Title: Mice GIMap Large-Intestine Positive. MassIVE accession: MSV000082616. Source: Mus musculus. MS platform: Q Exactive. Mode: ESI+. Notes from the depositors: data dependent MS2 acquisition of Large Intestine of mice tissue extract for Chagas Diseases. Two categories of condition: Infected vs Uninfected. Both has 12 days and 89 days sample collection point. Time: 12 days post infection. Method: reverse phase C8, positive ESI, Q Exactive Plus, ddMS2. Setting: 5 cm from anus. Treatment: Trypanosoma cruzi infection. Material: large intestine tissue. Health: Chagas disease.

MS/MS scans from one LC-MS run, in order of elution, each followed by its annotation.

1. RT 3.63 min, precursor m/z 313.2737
55.055 <8> (C4H7+) | 57.034 <11> (C3H5O+) | 57.070 <42> (C4H9+) | 67.054 <8> (C5H7+) | 69.070 <8> (C5H9+) | 71.086 <20> (C5H11+) | 81.070 <11> (C6H9+) | 83.086 <6> (C6H11+) | 85.101 <11> (C6H13+) | 91.054 <3> (C7H7+) | 95.086 <17> (C7H11+) | 97.101 <5> (C7H13+) | 109.101 <7> (C8H13+) | 313.274 <100> (C19H37O3+ precursor)
Interpretation: Composition C19H37O3+; not identified further. Class: Glycerolipids.

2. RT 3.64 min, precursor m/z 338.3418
55.055 <28> (C4H7+) | 57.070 <30> (C4H9+) | 67.054 <18> (C5H7+) | 69.070 <48> (C5H9+) | 71.086 <17> (C5H11+) | 81.070 <26> (C6H9+) | 83.086 <35> (C6H11+) | 93.070 <11> (C7H9+) | 95.086 <25> (C7H11+) | 97.101 <28> (C7H13+) | 100.076 <12> (C5H10NO+) | 303.305 <16> (C22H39+) | 321.315 <24> (C22H41O+) | 338.342 <100> (C22H44NO+ precursor)
Interpretation: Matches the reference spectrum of FA 22:1 amide: C22H43NO, ion [M+H]+. Belongs to fatty acid amide.

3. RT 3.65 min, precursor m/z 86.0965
53.003 <1> | 56.050 <1> (C3H6N+) | 57.058 <1> | 58.065 <5> (C3H8N+) | 68.050 <1> | 69.034 <2> | 69.070 <10> (C5H9+) | 71.061 <1> | 71.073 <1> | 86.097 <100> (C5H12N+ precursor)
Interpretation: Composition C5H12N+; not identified further.

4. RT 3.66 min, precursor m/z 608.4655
57.070 <3> | 60.081 <17> (C3H10N+) | 67.055 <2> | 71.073 <6> | 81.070 <2> | 86.097 <52> (C5H12N+) | 88.039 <2> | 98.984 <4> (H4O4P+) | 104.107 <92> (C5H14NO+) | 125.000 <32> (C2H6O4P+) | 184.074 <100> (C5H15NO4P+) | 423.383 <2> | 590.455 <6> (C32H65NO6P+) | 608.466 <23> (C32H67NO7P+ precursor)
Interpretation: Fragments are those of a lysophosphatidylcholine. Mass fits LPC 24:0, C32H66NO7P, as [M+H]+.

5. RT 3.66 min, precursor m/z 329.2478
67.054 <17> (C5H7+) | 81.070 <25> (C6H9+) | 91.054 <22> (C7H7+) | 93.070 <27> (C7H9+) | 95.086 <17> (C7H11+) | 105.070 <20> (C8H9+) | 107.086 <16> (C8H11+) | 119.086 <17> (C9H11+) | 131.086 <23> (C10H11+) | 133.101 <14> (C10H13+) | 145.102 <15> (C11H13+) | 184.074 <26> | 264.268 <14> | 329.248 <100> (C22H33O2+ precursor)
Interpretation: C22H32O2, seen as [M+H]+: FA 22:6. (fatty acid)

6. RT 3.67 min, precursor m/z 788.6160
60.081 <7> (C3H10N+) | 71.073 <4> | 86.096 <33> (C5H12N+) | 98.984 <4> (H4O4P+) | 104.107 <2> | 125.000 <23> (C2H6O4P+) | 184.073 <100> (C5H15NO4P+) | 185.077 <2>
Interpretation: [M+H]+ of PC 36:1, C44H86NO8P (rule-based lipid annotation).

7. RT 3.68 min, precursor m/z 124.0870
54.034 <1> (C3H4N+) | 56.050 <2> (C3H6N+) | 68.050 <1> (C4H6N+) | 78.034 <2> (C5H4N+) | 80.050 <12> (C5H6N+) | 81.045 <6> (C4H5N2+) | 81.053 <1> | 83.060 <11> (C4H7N2+) | 96.045 <8> | 97.040 <1> | 97.076 <3> (C5H9N2+) | 107.061 <5> (C6H7N2+) | 124.087 <100> (C6H10N3+ precursor)
Interpretation: Composition C6H10N3+; not identified further.

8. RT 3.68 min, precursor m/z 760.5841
59.049 <1> | 60.081 <6> (C3H10N+) | 71.073 <3> | 86.096 <29> (C5H12N+) | 98.984 <3> | 104.107 <2> | 125.000 <20> (C2H6O4P+) | 184.074 <100> (C5H15NO4P+) | 185.077 <2>
Interpretation: Level 3: PC 34:1 | C42H82NO8P | [M+H]+. Only the total of carbons and double bonds is known.

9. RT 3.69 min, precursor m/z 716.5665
55.055 <6> (C4H7+) | 56.050 <7> (C3H6N+) | 59.049 <24> (C3H7O+) | 67.054 <7> (C5H7+) | 82.065 <22> (C5H8N+) | 86.096 <8> (C5H12N+) | 125.000 <6> | 184.073 <23> (C9H12O4+•) | 252.269 <15> (C17H34N+) | 264.269 <100> (C18H34N+) | 282.282 <6> | 506.493 <6> (C33H64NO2+) | 518.494 <30> (C34H64NO2+) | 536.504 <16> (C34H66NO3+)
Interpretation: Ion C40H78NO9+, likely [M+H]+ of C40H77NO9; structure open.

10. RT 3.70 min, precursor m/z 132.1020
69.070 <5> (C5H9+) | 86.060 <2> | 86.097 <100> (C5H12N+) | 87.055 <2> | 90.055 <46> (C3H8NO2+) | 114.066 <2> | 132.102 <3> (C6H14NO2+ precursor)
Interpretation: Ion C6H14NO2+, likely [M+H]+ of C6H13NO2; structure open. Class: Carboxylic acids and derivatives.
Candidates for C6H13NO2 [M+H]+, with the chance of each: Leucine, CC(C)CC(N)C(=O)O 0.35; Isoleucine, CCC(C)C(N)C(=O)O 0.06; not listed 0.59

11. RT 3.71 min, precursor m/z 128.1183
55.055 <7> (C4H7+) | 57.045 <6> (C2H5N2+) | 58.065 <4> (C3H8N+) | 59.061 <5> (C2H7N2+) | 70.065 <43> (C4H8N+) | 72.081 <1> | 82.065 <40> (C5H8N+) | 84.081 <2> | 85.076 <10> (C4H9N2+) | 86.060 <8> | 100.076 <10> | 110.060 <3> | 111.092 <100> (C6H11N2+) | 128.118 <15> (C6H14N3+ precursor)
Interpretation: Ion C6H14N3+, likely [M+H]+ of C6H13N3; structure open.
Candidates for C6H13N3 [M+H]+, with the chance of each: 2-(2-methyl-4,5-dihydroimidazol-1-yl)ethanamine, CC1=NCCN1CCN 0.23; (2-methyl-1,4,5,6-tetrahydropyrimidin-6-yl)methanamine, CC1=NCCC(CN)N1 0.06; 2,6-dimethyl-1,4,5,6-tetrahydropyrimidin-4-amine, CC1=NC(N)CC(C)N1 0.04; not listed 0.67

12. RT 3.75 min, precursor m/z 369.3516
67.054 <19> (C5H7+) | 69.070 <18> (C5H9+) | 81.070 <41> (C6H9+) | 93.070 <19> (C7H9+) | 95.086 <43> (C7H11+) | 105.070 <21> (C8H9+) | 107.086 <18> (C8H11+) | 109.101 <34> (C8H13+) | 119.086 <18> (C9H11+) | 133.101 <16> (C10H13+) | 135.117 <29> (C10H15+) | 147.117 <46> (C11H15+) | 161.133 <36> (C12H17+) | 369.352 <100> (C27H45+ precursor)
Interpretation: Composition C27H45+; not identified further. Class: Steroids and steroid derivatives.
